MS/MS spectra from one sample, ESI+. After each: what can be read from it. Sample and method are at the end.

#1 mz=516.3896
m/z 57.0702, i 12, assignment C4H9+ | m/z 71.0852, i 26, assignment C5H11+ | m/z 85.1008, i 31, assignment C6H13+ | m/z 87.0440, i 4, assignment C4H7O2+ | m/z 89.0594, i 93 | m/z 91.0538, i 4, assignment C7H7+ | m/z 93.0696, i 8, assignment C7H9+ | m/z 107.0699, i 6, assignment C4H11O3+ | m/z 119.0493, i 3 | m/z 121.0645, i 100, assignment C8H9O+ | m/z 133.0857, i 63 | m/z 135.0804, i 16, assignment C9H11O+ | m/z 139.0752, i 5, assignment C8H11O2+ | m/z 147.0803, i 25, assignment C10H11O+ | m/z 149.0957, i 20, assignment C10H13O+ | m/z 163.1117, i 13, assignment C11H15O+ | m/z 165.0907, i 53, assignment C10H13O2+ | m/z 177.1129, i 7 | m/z 209.1168, i 14, assignment C12H17O3+ | m/z 261.2208, i 40, assignment C18H29O+ | m/z 305.2472, i 33 | m/z 315.1802, i 4
Interpretation: C28H54NO7+; most likely C28H50O7 as [M+NH4]+. No structure assigned. (p = 0.99). RT = 1199 s.
Possible structures for C28H50O7 [M+NH4]+ (probability): 15% CCCCCCCCCCc1ccc(OCCOCCOCCOCCOCCOCCO)cc1 | 85% none of these

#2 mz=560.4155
m/z 57.0701, i 7, assignment C4H9+ | m/z 71.0852, i 15, assignment C5H11+ | m/z 85.1008, i 24, assignment C6H13+ | m/z 87.0436, i 8, assignment C4H7O2+ | m/z 89.0594, i 100 | m/z 91.0541, i 3 | m/z 93.0694, i 7, assignment C7H9+ | m/z 107.0700, i 7, assignment C4H11O3+ | m/z 119.0489, i 7, assignment C8H7O+ | m/z 121.0645, i 82, assignment C8H9O+ | m/z 133.0858, i 57 | m/z 135.0803, i 19, assignment C9H11O+ | m/z 147.0801, i 21, assignment C10H11O+ | m/z 149.0959, i 25, assignment C10H13O+ | m/z 163.1117, i 22, assignment C11H15O+ | m/z 165.0908, i 36, assignment C10H13O2+ | m/z 177.1118, i 6 | m/z 177.1268, i 4 | m/z 209.1167, i 8, assignment C12H17O3+ | m/z 261.2208, i 35, assignment C18H29O+ | m/z 262.2244, i 3 | m/z 305.2471, i 28, assignment C20H33O2+
Interpretation: C30H58NO8+; most likely C30H54O8 as [M+NH4]+. No structure assigned. (p = 0.98). RT = 1197 s.
Possible structures for C30H54O8 [M+NH4]+ (probability): 14% CCCCCCCCCCc1ccc(OCCOCCOCCOCCOCCOCCOCCO)cc1 (in silico) | 4% CCCCCCCC(C)(C)c1ccc(OCCOCCOCCOCCOCCOCCOCCO)cc1 (in silico) | 82% none of these

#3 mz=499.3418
m/z 57.0699, i 9, assignment C4H9+ | m/z 101.0228, i 13, assignment C4H5O3+ | m/z 109.1006, i 5, assignment C8H13+ | m/z 137.0955, i 9, assignment C9H13O+ | m/z 167.1055, i 9, assignment C10H15O2+ | m/z 175.0747, i 5, assignment C11H11O2+ | m/z 231.1373, i 53, assignment C15H19O2+ | m/z 233.1534, i 11, assignment C15H21O2+ | m/z 257.0801, i 7, assignment C15H13O4+ | m/z 269.1892, i 4, assignment C19H25O+ | m/z 285.1484, i 17, assignment C18H21O3+ | m/z 287.2000, i 100, assignment C19H27O2+ | m/z 295.1330, i 10 | m/z 313.1425, i 28, assignment C19H21O4+ (loss of C12H26O) | m/z 331.1539, i 19, assignment C19H23O5+ (loss of C12H24) | m/z 341.2106, i 25, assignment C22H29O3+ (loss of C9H18O2) | m/z 343.2621, i 66, assignment C23H35O2+ (loss of C8H12O3) | m/z 369.2056, i 35, assignment C23H29O4+ (loss of C8H18O) | m/z 387.2154, i 78, assignment C23H31O5+ (loss of C8H16) | m/z 397.2712, i 10 | m/z 425.2704, i 12 | m/z 443.2789, i 54, assignment C27H39O5+ (loss of C4H8)
Interpretation: Ion formula C31H47O5+; adduct and structure open. (p = 0.96). RT = 1227 s

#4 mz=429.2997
m/z 91.0571, i 4 | m/z 111.0802, i 2 | m/z 137.0954, i 2 | m/z 153.0908, i 20, assignment C9H13O2+ | m/z 165.0908, i 19, assignment C10H13O2+ | m/z 167.0551, i 3 | m/z 207.1012, i 4 | m/z 209.1533, i 100, assignment C13H21O2+ | m/z 213.0751, i 4 | m/z 221.1531, i 18, assignment C14H21O2+ | m/z 233.1534, i 3 | m/z 275.1628, i 2 | m/z 299.1627, i 4 | m/z 317.1742, i 20, assignment C19H25O4+ (loss of C8H16) | m/z 337.2154, i 2 | m/z 345.2418, i 7, assignment C22H33O3+ (loss of C5H8O) | m/z 355.2255, i 5, assignment C23H31O3+ (loss of C4H10O) | m/z 359.0279, i 5 | m/z 371.1618, i 2 | m/z 373.2366, i 71, assignment C23H33O4+ (loss of C4H8) | m/z 385.3103, i 2 | m/z 429.2966, i 4, assignment C27H41O4+ precursor
Interpretation: C27H41O4+; most likely C27H40O4 as [M+H]+. No structure assigned. (p = 0.98). RT = 1205 s

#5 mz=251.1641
m/z 57.0696, i 9, assignment C4H9+ (loss of C11H14O3) | m/z 122.0716, i 2 | m/z 123.0800, i 1 | m/z 139.0388, i 14, assignment C7H7O3+ (loss of C8H16) | m/z 149.0957, i 1 | m/z 163.1117, i 1 | m/z 177.0908, i 2 | m/z 195.1013, i 100, assignment C11H15O3+ (loss of C4H8) | m/z 205.1214, i 2 | m/z 205.1590, i 1 | m/z 223.1541, i 1 | m/z 233.1170, i 1 | m/z 233.1532, i 2 | m/z 251.1638, i 76, assignment C15H23O3+ precursor
Interpretation: Ion formula C15H23O3+; adduct and structure open. (p = 1.00). RT = 1503 s

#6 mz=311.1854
m/z 69.0696, i 16, assignment C5H9+ | m/z 81.0696, i 4 | m/z 83.0852, i 9, assignment C6H11+ | m/z 95.0853, i 12, assignment C7H11+ | m/z 97.1009, i 8, assignment C7H13+ | m/z 107.0850, i 4 | m/z 109.1009, i 24, assignment C8H13+ | m/z 111.1165, i 8, assignment C8H15+ | m/z 121.1008, i 5, assignment C9H13+ (loss of C8H14O5) | m/z 123.1165, i 14, assignment C9H15+ (loss of C8H12O5) | m/z 135.1167, i 5, assignment C10H15+ (loss of C7H12O5) | m/z 137.1324, i 8, assignment C10H17+ (loss of C7H10O5) | m/z 149.1322, i 9, assignment C11H17+ (loss of C6H10O5) | m/z 151.1479, i 12, assignment C11H19+ (loss of C6H8O5) | m/z 153.0545, i 7, assignment C8H9O3+ (loss of C9H18O2) | m/z 165.1639, i 4, assignment C12H21+ (loss of C5H6O5) | m/z 181.0491, i 5, assignment C9H9O4+ (loss of C8H18O) | m/z 209.1169, i 100, assignment C12H17O3+ (loss of C5H10O2) | m/z 237.1118, i 54, assignment C13H17O4+ (loss of C4H10O) | m/z 255.1225, i 6, assignment C13H19O5+ (loss of C4H8) | m/z 265.1792, i 11, assignment C16H25O3+ (loss of CH2O2) | m/z 293.1757, i 4
Interpretation: Best ion formula, uncertain: C17H27O5+. (p = 0.86). RT = 1222 s

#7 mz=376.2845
m/z 83.0855, i 3 | m/z 86.0199, i 2 | m/z 100.1118, i 4 | m/z 111.0815, i 2 | m/z 148.8350, i 2 | m/z 164.0712, i 3 | m/z 168.0658, i 4, assignment C8H10NO3+ | m/z 182.0804, i 3 | m/z 192.1376, i 9, assignment C12H18NO+ (loss of C11H20O2) | m/z 193.1226, i 5, assignment C12H17O2+ (loss of C11H21NO) | m/z 220.1326, i 12, assignment C13H18NO2+ (loss of C10H20O) | m/z 221.1167, i 9, assignment C13H17O3+ (loss of C10H21N) | m/z 221.8098, i 3 | m/z 238.1433, i 100, assignment C13H20NO3+ (loss of C10H18) | m/z 248.2007, i 18, assignment C16H26NO+ (loss of C7H12O2) | m/z 266.2119, i 3 | m/z 276.1950, i 9, assignment C17H26NO2+ (loss of C6H12O) | m/z 277.1802, i 3 | m/z 294.2060, i 70, assignment C17H28NO3+ (loss of C6H10) | m/z 320.2209, i 3 | m/z 361.1119, i 3 | m/z 376.2861, i 29, assignment C23H38NO3+ precursor
Interpretation: Ion formula C23H38NO3+; adduct and structure open. (p = 0.99). RT = 1215 s

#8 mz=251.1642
m/z 57.0696, i 9, assignment C4H9+ (loss of C11H14O3) | m/z 95.0485, i 2 | m/z 121.1012, i 1 | m/z 122.0714, i 1 | m/z 131.0489, i 1 | m/z 139.0387, i 12, assignment C7H7O3+ (loss of C8H16) | m/z 153.0697, i 3 | m/z 177.0908, i 2 | m/z 177.1276, i 1 | m/z 195.1013, i 100, assignment C11H15O3+ (loss of C4H8) | m/z 213.1119, i 1 | m/z 223.1549, i 1 | m/z 233.0356, i 3 | m/z 233.1167, i 1 | m/z 233.1533, i 3 | m/z 251.1639, i 72, assignment C15H23O3+ precursor
Interpretation: Ion formula C15H23O3+; adduct and structure open. Likely class: Benzene and substituted derivatives. (p = 1.00). RT = 1233 s

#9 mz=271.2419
m/z 81.0695, i 8, assignment C6H9+ (loss of C14H22) | m/z 95.0852, i 7, assignment C7H11+ (loss of C13H20) | m/z 109.1009, i 8, assignment C8H13+ (loss of C12H18) | m/z 119.0854, i 5, assignment C9H11+ (loss of C11H20) | m/z 121.0647, i 6 | m/z 121.1009, i 8, assignment C9H13+ (loss of C11H18) | m/z 123.1166, i 10, assignment C9H15+ (loss of C11H16) | m/z 133.1009, i 7, assignment C10H13+ (loss of C10H18) | m/z 135.1165, i 11, assignment C10H15+ (loss of C10H16) | m/z 147.1167, i 10, assignment C11H15+ (loss of C9H16) | m/z 149.1323, i 11, assignment C11H17+ (loss of C9H14) | m/z 159.1168, i 6, assignment C12H15+ (loss of C8H16) | m/z 161.1323, i 13, assignment C12H17+ (loss of C8H14) | m/z 163.1480, i 6, assignment C12H19+ (loss of C8H12) | m/z 173.1325, i 8, assignment C13H17+ (loss of C7H14) | m/z 175.1480, i 14, assignment C13H19+ (loss of C7H12) | m/z 187.1479, i 9, assignment C14H19+ (loss of C6H12) | m/z 189.1633, i 7, assignment C14H21+ (loss of C6H10) | m/z 201.1635, i 11, assignment C15H21+ (loss of C5H10) | m/z 215.1792, i 17, assignment C16H23+ (loss of C4H8) | m/z 229.1949, i 13, assignment C17H25+ (loss of C3H6) | m/z 271.2417, i 100, assignment C20H31+ precursor
Interpretation: Ion formula C20H31+; adduct and structure open. (p = 1.00). RT = 1206 s

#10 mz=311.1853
m/z 57.0703, i 2 | m/z 69.0695, i 2 | m/z 83.0855, i 2 | m/z 95.0856, i 1 | m/z 109.1010, i 3 | m/z 111.0442, i 2 | m/z 123.1163, i 2 | m/z 135.0439, i 1 | m/z 151.1479, i 2 | m/z 153.0542, i 5, assignment C8H9O3+ (loss of C9H18O2) | m/z 161.0958, i 2 | m/z 167.1062, i 3 | m/z 181.0495, i 5, assignment C9H9O4+ (loss of C8H18O) | m/z 181.1226, i 1 | m/z 191.1064, i 3 | m/z 199.0601, i 3 | m/z 209.1170, i 100, assignment C12H17O3+ (loss of C5H10O2) | m/z 219.1014, i 2 | m/z 237.1118, i 50, assignment C13H17O4+ (loss of C4H10O) | m/z 255.1213, i 4 | m/z 265.1794, i 10, assignment C16H25O3+ (loss of CH2O2) | m/z 293.1751, i 4
Interpretation: Best ion formula, uncertain: C17H27O5+. (p = 0.83). RT = 1232 s

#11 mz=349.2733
m/z 109.1006, i 7, assignment C8H13+ | m/z 123.0802, i 5, assignment C8H11O+ | m/z 135.0802, i 5, assignment C9H11O+ | m/z 137.0959, i 7, assignment C9H13O+ | m/z 149.0960, i 5, assignment C10H13O+ | m/z 151.0756, i 5, assignment C9H11O2+ (loss of C13H26O) | m/z 151.1115, i 31, assignment C10H15O+ (loss of C12H22O2) | m/z 163.0753, i 19, assignment C10H11O2+ (loss of C12H26O) | m/z 165.0909, i 30, assignment C10H13O2+ (loss of C12H24O) | m/z 177.0909, i 20, assignment C11H13O2+ (loss of C11H24O) | m/z 179.1065, i 14, assignment C11H15O2+ (loss of C11H22O) | m/z 191.1066, i 24, assignment C12H15O2+ (loss of C10H22O) | m/z 193.1217, i 6, assignment C12H17O2+ (loss of C10H20O) | m/z 205.1218, i 8, assignment C13H17O2+ (loss of C9H20O) | m/z 219.1384, i 5, assignment C14H19O2+ (loss of C8H18O) | m/z 221.1529, i 9, assignment C14H21O2+ (loss of C8H16O) | m/z 233.1898, i 11, assignment C16H25O+ (loss of C6H12O2) | m/z 243.1740, i 5 | m/z 261.1845, i 100, assignment C17H25O2+ (loss of C5H12O) | m/z 293.2107, i 21, assignment C18H29O3+ (loss of C4H8) | m/z 317.2470, i 20, assignment C21H33O2+ (loss of CH4O) | m/z 349.2732, i 35, assignment C22H37O3+ precursor
Interpretation: Ion formula C22H37O3+; adduct and structure open. (p = 0.98). RT = 1248 s

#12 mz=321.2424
m/z 81.0696, i 3, assignment C6H9+ | m/z 83.0852, i 3, assignment C6H11+ | m/z 93.0696, i 3, assignment C7H9+ | m/z 95.0852, i 6, assignment C7H11+ | m/z 107.0852, i 5, assignment C8H11+ | m/z 109.0645, i 2, assignment C7H9O+ | m/z 109.1009, i 6, assignment C8H13+ | m/z 119.0852, i 3, assignment C9H11+ | m/z 121.1009, i 4, assignment C9H13+ | m/z 123.0802, i 2, assignment C8H11O+ (loss of C12H22O2) | m/z 123.1164, i 3, assignment C9H15+ (loss of C11H18O3) | m/z 133.1010, i 4, assignment C10H13+ (loss of C10H20O3) | m/z 135.1164, i 2, assignment C10H15+ (loss of C10H18O3) | m/z 137.0959, i 4, assignment C9H13O+ (loss of C11H20O2) | m/z 147.1166, i 4, assignment C11H15+ (loss of C9H18O3) | m/z 149.0960, i 2, assignment C10H13O+ (loss of C10H20O2) | m/z 149.1323, i 6, assignment C11H17+ (loss of C9H16O3) | m/z 151.1115, i 13, assignment C10H15O+ (loss of C10H18O2) | m/z 261.2206, i 6, assignment C18H29O+ (loss of C2H4O2) | m/z 275.2365, i 5, assignment C19H31O+ (loss of CH2O2) | m/z 303.2311, i 13, assignment C20H31O2+ (loss of H2O) | m/z 321.2419, i 100, assignment C20H33O3+ precursor
Interpretation: C20H33O3+; most likely C20H32O3 as [M+H]+. No structure assigned. (p = 0.85). RT = 1207 s.
Possible structures for C20H32O3 [M+H]+ (probability): 33% 12,15-Epoxy-13,14-dimethyloctadeca-12,14,16-trienoic acid, CC=Cc1oc(CCCCCCCCCCC(=O)O)c(C)c1C | 6% 6-Oxocativic acid, CC1=CC(=O)C2C(C)(C)CCCC2(C)C1CCC(C)CC(=O)O | 61% none of these

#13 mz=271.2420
m/z 95.0852, i 7, assignment C7H11+ (loss of C13H20) | m/z 109.1009, i 8, assignment C8H13+ (loss of C12H18) | m/z 119.0852, i 5, assignment C9H11+ (loss of C11H20) | m/z 121.1010, i 9, assignment C9H13+ (loss of C11H18) | m/z 123.1166, i 12, assignment C9H15+ (loss of C11H16) | m/z 133.1010, i 6, assignment C10H13+ (loss of C10H18) | m/z 135.1167, i 8, assignment C10H15+ (loss of C10H16) | m/z 137.1323, i 7, assignment C10H17+ (loss of C10H14) | m/z 147.1168, i 18, assignment C11H15+ (loss of C9H16) | m/z 149.1324, i 8, assignment C11H17+ (loss of C9H14) | m/z 158.1537, i 5 | m/z 159.1166, i 6, assignment C12H15+ (loss of C8H16) | m/z 161.1323, i 8, assignment C12H17+ (loss of C8H14) | m/z 163.1480, i 7, assignment C12H19+ (loss of C8H12) | m/z 173.1322, i 5, assignment C13H17+ (loss of C7H14) | m/z 175.1479, i 8, assignment C13H19+ (loss of C7H12) | m/z 187.1480, i 8, assignment C14H19+ (loss of C6H12) | m/z 189.1639, i 5, assignment C14H21+ (loss of C6H10) | m/z 201.1636, i 10, assignment C15H21+ (loss of C5H10) | m/z 215.1791, i 13, assignment C16H23+ (loss of C4H8) | m/z 229.1945, i 6, assignment C17H25+ (loss of C3H6) | m/z 271.2417, i 100, assignment C20H31+ precursor
Interpretation: Ion formula C20H31+; adduct and structure open. (p = 1.00). RT = 1245 s

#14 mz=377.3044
m/z 123.0803, i 5, assignment C8H11O+ | m/z 137.0960, i 8, assignment C9H13O+ | m/z 149.0960, i 5, assignment C10H13O+ | m/z 151.0752, i 6, assignment C9H11O2+ | m/z 153.0910, i 4, assignment C9H13O2+ | m/z 163.0753, i 22, assignment C10H11O2+ | m/z 165.0909, i 34, assignment C10H13O2+ | m/z 177.0909, i 29, assignment C11H13O2+ | m/z 179.1065, i 21, assignment C11H15O2+ (loss of C13H26O) | m/z 191.1065, i 31, assignment C12H15O2+ (loss of C12H26O) | m/z 193.1222, i 8, assignment C12H17O2+ (loss of C12H24O) | m/z 205.1223, i 8, assignment C13H17O2+ (loss of C11H24O) | m/z 207.1378, i 4, assignment C13H19O2+ (loss of C11H22O) | m/z 219.1375, i 5, assignment C14H19O2+ (loss of C10H22O) | m/z 221.1534, i 14, assignment C14H21O2+ (loss of C10H20O) | m/z 233.1536, i 4, assignment C15H21O2+ (loss of C9H20O) | m/z 261.2211, i 11, assignment C18H29O+ (loss of C6H12O2) | m/z 271.2050, i 4 | m/z 289.2160, i 100, assignment C19H29O2+ (loss of C5H12O) | m/z 321.2420, i 19, assignment C20H33O3+ (loss of C4H8) | m/z 345.2784, i 20, assignment C23H37O2+ (loss of CH4O) | m/z 377.3045, i 16, assignment C24H41O3+ precursor
Interpretation: Ion formula C24H41O3+; adduct and structure open. Likely class: Organooxygen compounds. (p = 0.95). RT = 1294 s

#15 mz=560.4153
m/z 57.9739, i 7 | m/z 71.0857, i 12, assignment C5H11+ | m/z 85.1009, i 35, assignment C6H13+ | m/z 88.0634, i 7 | m/z 89.0594, i 100 | m/z 93.0694, i 7, assignment C7H9+ | m/z 107.0697, i 10, assignment C4H11O3+ | m/z 119.0495, i 7, assignment C8H7O+ | m/z 121.0644, i 75, assignment C8H9O+ | m/z 133.0857, i 65 | m/z 135.0804, i 21, assignment C9H11O+ | m/z 147.0805, i 23, assignment C10H11O+ | m/z 149.0961, i 17, assignment C10H13O+ | m/z 163.1112, i 7, assignment C11H15O+ | m/z 165.0907, i 38, assignment C10H13O2+ | m/z 175.9927, i 8 | m/z 177.1126, i 13 | m/z 181.2177, i 7 | m/z 184.1344, i 12 | m/z 203.9950, i 8 | m/z 261.2205, i 63, assignment C18H29O+ | m/z 305.2463, i 30, assignment C20H33O2+
Interpretation: C30H58NO8+; most likely C30H54O8 as [M+NH4]+. No structure assigned. (p = 0.94). RT = 1196 s

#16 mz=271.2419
m/z 81.0696, i 4, assignment C6H9+ (loss of C14H22) | m/z 95.0852, i 7, assignment C7H11+ (loss of C13H20) | m/z 107.0853, i 6, assignment C8H11+ (loss of C12H20) | m/z 109.1009, i 8, assignment C8H13+ (loss of C12H18) | m/z 119.0853, i 7, assignment C9H11+ (loss of C11H20) | m/z 121.1010, i 7, assignment C9H13+ (loss of C11H18) | m/z 123.1166, i 9, assignment C9H15+ (loss of C11H16) | m/z 133.1010, i 6, assignment C10H13+ (loss of C10H18) | m/z 135.1167, i 11, assignment C10H15+ (loss of C10H16) | m/z 147.1167, i 18, assignment C11H15+ (loss of C9H16) | m/z 149.1323, i 11, assignment C11H17+ (loss of C9H14) | m/z 159.1167, i 7, assignment C12H15+ (loss of C8H16) | m/z 161.1323, i 9, assignment C12H17+ (loss of C8H14) | m/z 163.1479, i 6, assignment C12H19+ (loss of C8H12) | m/z 173.1323, i 6, assignment C13H17+ (loss of C7H14) | m/z 175.1479, i 14, assignment C13H19+ (loss of C7H12) | m/z 187.1480, i 7, assignment C14H19+ (loss of C6H12) | m/z 189.1635, i 5, assignment C14H21+ (loss of C6H10) | m/z 201.1636, i 12, assignment C15H21+ (loss of C5H10) | m/z 215.1792, i 15, assignment C16H23+ (loss of C4H8) | m/z 229.1948, i 7, assignment C17H25+ (loss of C3H6) | m/z 271.2416, i 100, assignment C20H31+ precursor
Interpretation: Ion formula C20H31+; adduct and structure open. (p = 1.00). RT = 1247 s

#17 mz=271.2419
m/z 95.0852, i 9, assignment C7H11+ (loss of C13H20) | m/z 107.0851, i 5, assignment C8H11+ (loss of C12H20) | m/z 109.1009, i 8, assignment C8H13+ (loss of C12H18) | m/z 119.0852, i 5, assignment C9H11+ (loss of C11H20) | m/z 121.1009, i 7, assignment C9H13+ (loss of C11H18) | m/z 123.1165, i 10, assignment C9H15+ (loss of C11H16) | m/z 133.1011, i 6, assignment C10H13+ (loss of C10H18) | m/z 135.1165, i 9, assignment C10H15+ (loss of C10H16) | m/z 137.1320, i 4, assignment C10H17+ (loss of C10H14) | m/z 147.1165, i 10, assignment C11H15+ (loss of C9H16) | m/z 149.1323, i 11, assignment C11H17+ (loss of C9H14) | m/z 159.1166, i 7, assignment C12H15+ (loss of C8H16) | m/z 161.1323, i 11, assignment C12H17+ (loss of C8H14) | m/z 163.1477, i 8, assignment C12H19+ (loss of C8H12) | m/z 173.1324, i 5, assignment C13H17+ (loss of C7H14) | m/z 175.1479, i 8, assignment C13H19+ (loss of C7H12) | m/z 187.1478, i 7, assignment C14H19+ (loss of C6H12) | m/z 189.1635, i 4, assignment C14H21+ (loss of C6H10) | m/z 201.1635, i 9, assignment C15H21+ (loss of C5H10) | m/z 215.1791, i 14, assignment C16H23+ (loss of C4H8) | m/z 229.1940, i 4, assignment C17H25+ (loss of C3H6) | m/z 271.2416, i 100, assignment C20H31+ precursor
Interpretation: Ion formula C20H31+; adduct and structure open. (p = 1.00). RT = 1230 s

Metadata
Source: Ostreopsis
Instrument: LTQ Orbitrap Elite
Preparation in this study: Culture supernatant extracted by solid phase extraction on PPL at pH 2 or pH 8, eluted with methanol; LC-MS/MS on LTQ Orbitrap Elite, HCD 25 fragmentation in some runs.
Material: culture supernatant
Extract: PPL solid phase extraction at pH 8
Data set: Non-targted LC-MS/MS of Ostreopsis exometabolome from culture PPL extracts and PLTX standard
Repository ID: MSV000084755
